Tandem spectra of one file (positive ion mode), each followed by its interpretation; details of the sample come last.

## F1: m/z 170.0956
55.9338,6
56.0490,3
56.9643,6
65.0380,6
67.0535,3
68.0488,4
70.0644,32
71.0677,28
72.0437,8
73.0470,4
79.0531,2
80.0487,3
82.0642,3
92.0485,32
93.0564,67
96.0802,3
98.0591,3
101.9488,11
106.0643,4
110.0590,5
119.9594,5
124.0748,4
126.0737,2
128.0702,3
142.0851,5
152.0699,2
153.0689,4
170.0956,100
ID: Composition C12H12N+; not identified further. Likely class: Benzene and substituted derivatives. Confidence 1.00. RT 5.3 min.
Annotated peaks: m/z 56.0490 C3H6N+; m/z 65.0380 C5H5+; m/z 67.0535 C5H7+; m/z 68.0488 C4H6N+; m/z 70.0644 C4H8N+; m/z 80.0487 C5H6N+ loss of C7H6; m/z 82.0642 C5H8N+ loss of C7H4; m/z 92.0485 C6H6N+ loss of C6H6; m/z 93.0564 C6H7N+•; m/z 106.0643 C7H8N+ loss of C5H4; m/z 153.0689 C12H9+ loss of NH3; m/z 170.0956 precursor

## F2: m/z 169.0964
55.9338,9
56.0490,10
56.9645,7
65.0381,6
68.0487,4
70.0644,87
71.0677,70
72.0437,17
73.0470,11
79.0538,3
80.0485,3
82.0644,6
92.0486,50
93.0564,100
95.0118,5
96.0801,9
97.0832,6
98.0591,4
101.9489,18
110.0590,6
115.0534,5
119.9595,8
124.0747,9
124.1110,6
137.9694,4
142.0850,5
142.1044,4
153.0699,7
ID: Composition C8H13N2O2+; not identified further. Confidence 0.99. RT 5.3 min.
Annotated peaks: m/z 56.0490 C3H6N+; m/z 65.0381 C5H5+; m/z 70.0644 C4H8N+ loss of C4H5NO2; m/z 72.0437 C3H6NO+ loss of C5H7NO; m/z 82.0644 C5H8N+ loss of C3H5NO2; m/z 92.0486 C6H6N+ loss of C2H7NO2; m/z 93.0564 C6H7N+•; m/z 95.0118 C5H3O2+ loss of C3H10N2; m/z 96.0801 C6H10N+ loss of C2H3NO2; m/z 110.0590 C6H8NO+ loss of C2H5NO; m/z 124.0747 C7H10NO+ loss of CH3NO; m/z 142.0850 C7H12NO2+ loss of HCN

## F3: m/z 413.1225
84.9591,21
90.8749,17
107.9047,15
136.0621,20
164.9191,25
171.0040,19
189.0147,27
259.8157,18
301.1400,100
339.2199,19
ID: No annotation. RT 5.4 min.

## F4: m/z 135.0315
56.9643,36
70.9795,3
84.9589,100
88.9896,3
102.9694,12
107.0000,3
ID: No confident match or formula. RT 5.5 min.

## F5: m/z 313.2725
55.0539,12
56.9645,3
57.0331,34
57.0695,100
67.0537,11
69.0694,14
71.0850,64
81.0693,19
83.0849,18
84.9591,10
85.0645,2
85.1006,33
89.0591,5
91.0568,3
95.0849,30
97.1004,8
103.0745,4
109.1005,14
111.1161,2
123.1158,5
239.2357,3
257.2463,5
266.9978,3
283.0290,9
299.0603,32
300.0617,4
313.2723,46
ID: Composition C19H37O3+; not identified further. Likely class: Glycerolipids. Confidence 1.00. RT 5.5 min.
Annotated peaks: m/z 55.0539 C4H7+; m/z 57.0331 C3H5O+; m/z 57.0695 C4H9+; m/z 67.0537 C5H7+; m/z 69.0694 C5H9+; m/z 71.0850 C5H11+; m/z 81.0693 C6H9+; m/z 83.0849 C6H11+; m/z 85.1006 C6H13+; m/z 95.0849 C7H11+; m/z 97.1004 C7H13+; m/z 109.1005 C8H13+; m/z 123.1158 C9H15+; m/z 257.2463 C16H33O2+ loss of C3H4O; m/z 313.2723 precursor

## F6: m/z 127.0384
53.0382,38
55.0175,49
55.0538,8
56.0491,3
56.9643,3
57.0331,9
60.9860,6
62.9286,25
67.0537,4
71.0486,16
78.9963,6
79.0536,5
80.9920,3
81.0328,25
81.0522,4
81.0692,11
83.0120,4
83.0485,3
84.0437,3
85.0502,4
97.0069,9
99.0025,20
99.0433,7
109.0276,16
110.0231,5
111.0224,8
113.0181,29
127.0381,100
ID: Composition C6H7O3+; not identified further. Confidence 0.99. RT 5.4 min.
Annotated peaks: m/z 53.0382 C4H5+ loss of C2H2O3; m/z 55.0175 C3H3O+ loss of C3H4O2; m/z 55.0538 C4H7+ loss of C2O3; m/z 57.0331 C3H5O+ loss of C3H2O2; m/z 71.0486 C4H7O+ loss of C2O2; m/z 81.0328 C5H5O+ loss of CH2O2; m/z 83.0120 C4H3O2+ loss of C2H4O; m/z 83.0485 C5H7O+ loss of CO2; m/z 99.0433 C5H7O2+ loss of CO; m/z 109.0276 C6H5O2+ loss of H2O; m/z 127.0381 precursor

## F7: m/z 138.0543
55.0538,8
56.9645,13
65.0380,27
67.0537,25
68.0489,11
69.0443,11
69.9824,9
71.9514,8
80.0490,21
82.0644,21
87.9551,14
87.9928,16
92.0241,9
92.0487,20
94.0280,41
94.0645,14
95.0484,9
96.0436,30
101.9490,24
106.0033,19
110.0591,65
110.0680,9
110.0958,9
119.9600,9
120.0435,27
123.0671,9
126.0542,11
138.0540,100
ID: Composition C7H8NO2+; not identified further. Confidence 1.00. RT 5.4 min.
Annotated peaks: m/z 55.0538 C4H7+ loss of C3HNO2; m/z 65.0380 C5H5+ loss of C2H3NO2; m/z 67.0537 C5H7+ loss of C2HNO2; m/z 68.0489 C4H6N+ loss of C3H2O2; m/z 80.0490 C5H6N+ loss of C2H2O2; m/z 82.0644 C5H8N+ loss of C2O2; m/z 92.0241 C6H4O+•; m/z 92.0487 C6H6N+ loss of CH2O2; m/z 94.0280 C5H4NO+ loss of C2H4O; m/z 94.0645 C6H8N+ loss of CO2; m/z 95.0484 C6H7O+ loss of HNCO; m/z 96.0436 C5H6NO+ loss of C2H2O; m/z 110.0591 C6H8NO+ loss of CO; m/z 120.0435 C7H6NO+ loss of H2O; m/z 138.0540 precursor

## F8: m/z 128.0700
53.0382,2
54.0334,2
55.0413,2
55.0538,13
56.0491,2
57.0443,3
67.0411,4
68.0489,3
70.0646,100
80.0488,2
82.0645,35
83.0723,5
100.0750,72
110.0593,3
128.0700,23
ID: Composition C6H10NO2+; not identified further. Confidence 0.99. RT 5.4 min.
Annotated peaks: m/z 55.0538 C4H7+ loss of C2H3NO2; m/z 70.0646 C4H8N+ loss of C2H2O2; m/z 82.0645 C5H8N+ loss of CH2O2; m/z 100.0750 C5H10NO+ loss of CO; m/z 128.0700 precursor

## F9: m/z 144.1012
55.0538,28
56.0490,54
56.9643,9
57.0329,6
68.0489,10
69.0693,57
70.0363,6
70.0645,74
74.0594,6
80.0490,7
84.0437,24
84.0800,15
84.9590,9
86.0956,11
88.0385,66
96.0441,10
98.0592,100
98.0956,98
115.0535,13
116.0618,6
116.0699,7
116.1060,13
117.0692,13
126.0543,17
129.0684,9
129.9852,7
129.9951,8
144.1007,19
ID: Composition C7H14NO2+; not identified further. Confidence 0.99. RT 5.3 min.
Annotated peaks: m/z 55.0538 C4H7+ loss of C3H7NO2; m/z 56.0490 C3H6N+ loss of C4H8O2; m/z 57.0329 C3H5O+ loss of C4H9NO; m/z 68.0489 C4H6N+ loss of C3H8O2; m/z 69.0693 C5H9+ loss of C2H5NO2; m/z 70.0645 C4H8N+ loss of C3H6O2; m/z 74.0594 C3H8NO+ loss of C4H6O; m/z 80.0490 C5H6N+ loss of C2H8O2; m/z 84.0437 C4H6NO+ loss of C3H8O; m/z 84.0800 C5H10N+ loss of C2H4O2; m/z 86.0956 C5H12N+ loss of C2H2O2; m/z 88.0385 C3H6NO2+ loss of C4H8; m/z 96.0441 C5H6NO+ loss of C2H8O; m/z 98.0592 C5H8NO+ loss of C2H6O; m/z 98.0956 C6H12N+ loss of CH2O2; m/z 116.0699 C5H10NO2+ loss of C2H4; m/z 116.1060 C6H14NO+ loss of CO; m/z 144.1007 precursor

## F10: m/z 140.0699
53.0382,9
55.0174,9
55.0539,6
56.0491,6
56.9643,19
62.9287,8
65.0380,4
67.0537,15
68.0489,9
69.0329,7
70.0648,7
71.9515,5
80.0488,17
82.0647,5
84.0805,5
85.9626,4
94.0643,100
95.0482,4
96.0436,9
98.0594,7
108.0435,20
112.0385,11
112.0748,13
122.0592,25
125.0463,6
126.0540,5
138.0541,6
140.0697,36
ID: Composition C7H10NO2+; not identified further. Confidence 1.00. RT 5.3 min.
Annotated peaks: m/z 53.0382 C4H5+ loss of C3H5NO2; m/z 55.0174 C3H3O+ loss of C4H7NO; m/z 55.0539 C4H7+ loss of C3H3NO2; m/z 56.0491 C3H6N+ loss of C4H4O2; m/z 65.0380 C5H5+ loss of C2H5NO2; m/z 67.0537 C5H7+ loss of C2H3NO2; m/z 68.0489 C4H6N+ loss of C3H4O2; m/z 69.0329 C4H5O+ loss of C3H5NO; m/z 70.0648 C4H8N+ loss of C3H2O2; m/z 80.0488 C5H6N+ loss of C2H4O2; m/z 82.0647 C5H8N+ loss of C2H2O2; m/z 84.0805 C5H10N+ loss of C2O2; m/z 94.0643 C6H8N+ loss of CH2O2; m/z 96.0436 C5H6NO+ loss of C2H4O; m/z 98.0594 C5H8NO+ loss of C2H2O; m/z 108.0435 C6H6NO+ loss of CH4O; m/z 112.0385 C5H6NO2+ loss of C2H4; m/z 112.0748 C6H10NO+ loss of CO; m/z 122.0592 C7H8NO+ loss of H2O; m/z 126.0540 C6H8NO2+ loss of CH2; m/z 140.0697 precursor
Ranked candidates: deferiprone, Cc1c(O)c(=O)ccn1C as [M+H]+: 0.07; 5-(hydroxymethyl)-1-methylpyrrole-2-carbaldehyde, Cn1c(C=O)ccc1CO as [M+H]+: 0.06; 1,4-dimethylpyridin-1-ium-2,3-diol, Cc1cc[n+](C)c(O)c1O as [M+H]+: 0.03; other: 0.84

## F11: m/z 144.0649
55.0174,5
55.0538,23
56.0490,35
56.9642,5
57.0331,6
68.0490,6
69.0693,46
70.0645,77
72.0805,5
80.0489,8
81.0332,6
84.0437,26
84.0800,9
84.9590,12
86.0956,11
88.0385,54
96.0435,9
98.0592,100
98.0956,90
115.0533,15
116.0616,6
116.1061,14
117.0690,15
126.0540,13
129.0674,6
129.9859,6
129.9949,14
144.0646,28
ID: Composition C6H10NO3+; not identified further. Confidence 0.95. RT 5.4 min.
Annotated peaks: m/z 55.0174 C3H3O+ loss of C3H7NO2; m/z 55.0538 C4H7+ loss of C2H3NO3; m/z 56.0490 C3H6N+ loss of C3H4O3; m/z 57.0331 C3H5O+ loss of C3H5NO2; m/z 68.0490 C4H6N+ loss of C2H4O3; m/z 69.0693 C5H9+ loss of CHNO3; m/z 70.0645 C4H8N+ loss of C2H2O3; m/z 72.0805 C4H10N+ loss of C2O3; m/z 80.0489 C5H6N+ loss of CH2O2 + H2O; m/z 81.0332 C5H5O+ loss of CH5NO2; m/z 84.0437 C4H6NO+ loss of C2H4O2; m/z 88.0385 C3H6NO2+ loss of C3H4O; m/z 96.0435 C5H6NO+ loss of CH4O2; m/z 98.0592 C5H8NO+ loss of CH2O2; m/z 126.0540 C6H8NO2+ loss of H2O; m/z 144.0646 precursor

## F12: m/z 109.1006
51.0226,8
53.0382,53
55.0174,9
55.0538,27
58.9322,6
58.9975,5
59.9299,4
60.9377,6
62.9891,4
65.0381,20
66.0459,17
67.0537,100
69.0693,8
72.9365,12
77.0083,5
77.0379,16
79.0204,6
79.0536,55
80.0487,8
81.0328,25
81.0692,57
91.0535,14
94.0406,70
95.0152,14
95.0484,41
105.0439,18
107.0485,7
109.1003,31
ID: Composition C8H13+; not identified further. May be an in-source fragment. Confidence 0.99. RT 5.3 min.
Annotated peaks: m/z 51.0226 C4H3+ loss of C4H10; m/z 53.0382 C4H5+ loss of C4H8; m/z 55.0538 C4H7+ loss of C4H6; m/z 65.0381 C5H5+ loss of C3H8; m/z 67.0537 C5H7+ loss of C3H6; m/z 69.0693 C5H9+ loss of C3H4; m/z 79.0536 C6H7+ loss of C2H6; m/z 81.0692 C6H9+ loss of C2H4; m/z 109.1003 precursor

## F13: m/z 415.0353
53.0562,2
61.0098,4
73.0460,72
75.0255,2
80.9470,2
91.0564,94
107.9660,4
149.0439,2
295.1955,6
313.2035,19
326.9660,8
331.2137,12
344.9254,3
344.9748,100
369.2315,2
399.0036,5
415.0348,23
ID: No confident match or formula. RT 5.3 min.

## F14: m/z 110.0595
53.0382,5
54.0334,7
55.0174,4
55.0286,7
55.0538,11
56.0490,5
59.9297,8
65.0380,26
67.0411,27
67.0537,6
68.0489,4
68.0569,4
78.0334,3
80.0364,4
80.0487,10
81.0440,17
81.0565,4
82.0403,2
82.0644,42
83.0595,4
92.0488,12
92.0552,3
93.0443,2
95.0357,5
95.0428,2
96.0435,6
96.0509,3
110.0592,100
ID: Composition C6H8NO+; not identified further. May be an in-source fragment. Confidence 1.00. RT 5.4 min.
Annotated peaks: m/z 53.0382 C4H5+ loss of C2H3NO; m/z 54.0334 C3H4N+ loss of C3H4O; m/z 55.0174 C3H3O+ loss of C3H5N; m/z 55.0538 C4H7+ loss of C2HNO; m/z 56.0490 C3H6N+ loss of C3H2O; m/z 65.0380 C5H5+ loss of CH3NO; m/z 67.0537 C5H7+ loss of HNCO; m/z 68.0489 C4H6N+ loss of C2H2O; m/z 78.0334 C5H4N+ loss of CH4O; m/z 80.0487 C5H6N+ loss of CH2O; m/z 82.0644 C5H8N+ loss of CO; m/z 92.0488 C6H6N+ loss of H2O; m/z 95.0357 C5H5NO+•; m/z 96.0435 C5H6NO+ loss of CH2; m/z 110.0592 precursor

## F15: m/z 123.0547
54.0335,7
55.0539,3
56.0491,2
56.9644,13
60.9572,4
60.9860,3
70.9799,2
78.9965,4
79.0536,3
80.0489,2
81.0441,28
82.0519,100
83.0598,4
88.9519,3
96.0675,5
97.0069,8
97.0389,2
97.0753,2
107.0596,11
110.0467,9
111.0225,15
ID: Composition C6H7N2O+; not identified further. Confidence 0.97. RT 5.4 min.
Annotated peaks: m/z 54.0335 C3H4N+ loss of C3H3NO; m/z 81.0441 C4H5N2+ loss of C2H2O

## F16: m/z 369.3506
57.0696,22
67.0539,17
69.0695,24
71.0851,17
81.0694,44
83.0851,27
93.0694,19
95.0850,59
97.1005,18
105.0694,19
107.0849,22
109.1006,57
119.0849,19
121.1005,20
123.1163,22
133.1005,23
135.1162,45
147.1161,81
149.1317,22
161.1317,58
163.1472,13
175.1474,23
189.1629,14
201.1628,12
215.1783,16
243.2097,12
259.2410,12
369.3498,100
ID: Composition C27H45+; not identified further. Likely class: Steroids and steroid derivatives. Confidence 1.00. RT 5.4 min.
Annotated peaks: m/z 57.0696 C4H9+; m/z 67.0539 C5H7+; m/z 69.0695 C5H9+; m/z 71.0851 C5H11+; m/z 81.0694 C6H9+; m/z 83.0851 C6H11+; m/z 93.0694 C7H9+; m/z 95.0850 C7H11+; m/z 97.1005 C7H13+; m/z 105.0694 C8H9+; m/z 107.0849 C8H11+; m/z 109.1006 C8H13+; m/z 119.0849 C9H11+; m/z 121.1005 C9H13+; m/z 123.1163 C9H15+; m/z 133.1005 C10H13+; m/z 135.1162 C10H15+; m/z 147.1161 C11H15+; m/z 149.1317 C11H17+; m/z 161.1317 C12H17+; m/z 163.1472 C12H19+; m/z 175.1474 C13H19+; m/z 189.1629 C14H21+; m/z 201.1628 C15H21+; m/z 215.1783 C16H23+; m/z 243.2097 C18H27+; m/z 259.2410 C19H31+; m/z 369.3498 precursor

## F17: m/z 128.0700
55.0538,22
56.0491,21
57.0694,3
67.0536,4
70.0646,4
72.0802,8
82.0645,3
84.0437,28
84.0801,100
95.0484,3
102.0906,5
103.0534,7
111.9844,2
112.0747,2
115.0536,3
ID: Composition C6H10NO2+; not identified further. Confidence 0.99. RT 5.4 min.
Annotated peaks: m/z 55.0538 C4H7+ loss of C2H3NO2; m/z 56.0491 C3H6N+ loss of C3H4O2; m/z 72.0802 C4H10N+ loss of C2O2; m/z 84.0437 C4H6NO+ loss of C2H4O; m/z 84.0801 C5H10N+ loss of CO2

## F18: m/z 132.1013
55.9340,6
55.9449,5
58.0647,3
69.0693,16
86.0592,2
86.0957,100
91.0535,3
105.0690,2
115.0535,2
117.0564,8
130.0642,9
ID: Likely formula C6H13NO2 ([M+H]+, ion C6H14NO2+). Likely class: Carboxylic acids and derivatives. Confidence 1.00. RT 5.4 min.
Annotated peaks: m/z 69.0693 C5H9+ loss of CH5NO2; m/z 86.0957 C5H12N+ loss of CH2O2
Ranked candidates for C6H13NO2 [M+H]+: Isoleucine, CCC(C)C(N)C(=O)O: 0.27; Leucine, CC(C)CC(N)C(=O)O: 0.05; other: 0.68

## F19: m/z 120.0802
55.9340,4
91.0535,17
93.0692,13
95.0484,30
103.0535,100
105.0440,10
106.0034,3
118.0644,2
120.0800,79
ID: Composition C8H10N+; not identified further. Confidence 1.00. RT 5.4 min.
Annotated peaks: m/z 91.0535 C7H7+ loss of CH3N; m/z 93.0692 C7H9+ loss of HCN; m/z 103.0535 C8H7+ loss of NH3; m/z 120.0800 precursor

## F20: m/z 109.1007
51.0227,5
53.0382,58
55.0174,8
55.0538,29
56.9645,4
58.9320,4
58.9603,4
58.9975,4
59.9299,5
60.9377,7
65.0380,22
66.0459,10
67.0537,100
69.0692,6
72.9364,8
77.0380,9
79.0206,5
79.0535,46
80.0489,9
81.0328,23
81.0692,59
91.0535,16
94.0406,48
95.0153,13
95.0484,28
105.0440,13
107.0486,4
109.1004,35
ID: Composition C8H13+; not identified further. May be an in-source fragment. Confidence 0.99. RT 5.5 min.
Annotated peaks: m/z 51.0227 C4H3+ loss of C4H10; m/z 53.0382 C4H5+ loss of C4H8; m/z 55.0538 C4H7+ loss of C4H6; m/z 65.0380 C5H5+ loss of C3H8; m/z 67.0537 C5H7+ loss of C3H6; m/z 69.0692 C5H9+ loss of C3H4; m/z 79.0535 C6H7+ loss of C2H6; m/z 81.0692 C6H9+ loss of C2H4; m/z 109.1004 precursor

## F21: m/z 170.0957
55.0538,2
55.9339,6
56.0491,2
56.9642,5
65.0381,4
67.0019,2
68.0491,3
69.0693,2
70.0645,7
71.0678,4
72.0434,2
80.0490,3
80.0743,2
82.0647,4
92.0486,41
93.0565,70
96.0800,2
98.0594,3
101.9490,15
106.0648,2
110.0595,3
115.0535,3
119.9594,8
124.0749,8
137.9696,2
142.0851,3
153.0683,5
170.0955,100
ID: Composition C12H12N+; not identified further. Likely class: Benzene and substituted derivatives. Confidence 1.00. RT 5.5 min.
Annotated peaks: m/z 65.0381 C5H5+; m/z 68.0491 C4H6N+; m/z 70.0645 C4H8N+; m/z 80.0490 C5H6N+ loss of C7H6; m/z 82.0647 C5H8N+ loss of C7H4; m/z 92.0486 C6H6N+ loss of C6H6; m/z 93.0565 C6H7N+•; m/z 115.0535 C9H7+ loss of C3H5N; m/z 153.0683 C12H9+ loss of NH3; m/z 170.0955 precursor

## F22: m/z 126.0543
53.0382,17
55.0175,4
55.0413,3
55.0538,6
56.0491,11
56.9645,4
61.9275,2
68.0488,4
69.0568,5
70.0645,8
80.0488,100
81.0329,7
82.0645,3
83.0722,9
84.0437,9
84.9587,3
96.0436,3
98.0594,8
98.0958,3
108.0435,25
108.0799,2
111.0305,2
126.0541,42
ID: Composition C6H8NO2+; not identified further. Confidence 1.00. RT 5.3 min.
Annotated peaks: m/z 53.0382 C4H5+ loss of C2H3NO2; m/z 55.0538 C4H7+ loss of C2HNO2; m/z 56.0491 C3H6N+ loss of C3H2O2; m/z 68.0488 C4H6N+ loss of C2H2O2; m/z 70.0645 C4H8N+ loss of C2O2; m/z 80.0488 C5H6N+ loss of CH2O2; m/z 81.0329 C5H5O+ loss of CH3NO; m/z 84.0437 C4H6NO+ loss of C2H2O; m/z 98.0594 C5H8NO+ loss of CO; m/z 108.0435 C6H6NO+ loss of H2O; m/z 126.0541 precursor

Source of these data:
Organism: Homo sapiens
MS platform: Orbitrap Fusion Lumos
Study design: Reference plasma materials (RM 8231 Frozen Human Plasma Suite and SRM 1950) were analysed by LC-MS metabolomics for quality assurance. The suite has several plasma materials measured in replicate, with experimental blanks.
Method: C18 HSS T3, positive mode
Material: plasma (NIST RM 8231 suite)
Extract: cold ethanol protein precipitation
Group: suite 3 material B
Study: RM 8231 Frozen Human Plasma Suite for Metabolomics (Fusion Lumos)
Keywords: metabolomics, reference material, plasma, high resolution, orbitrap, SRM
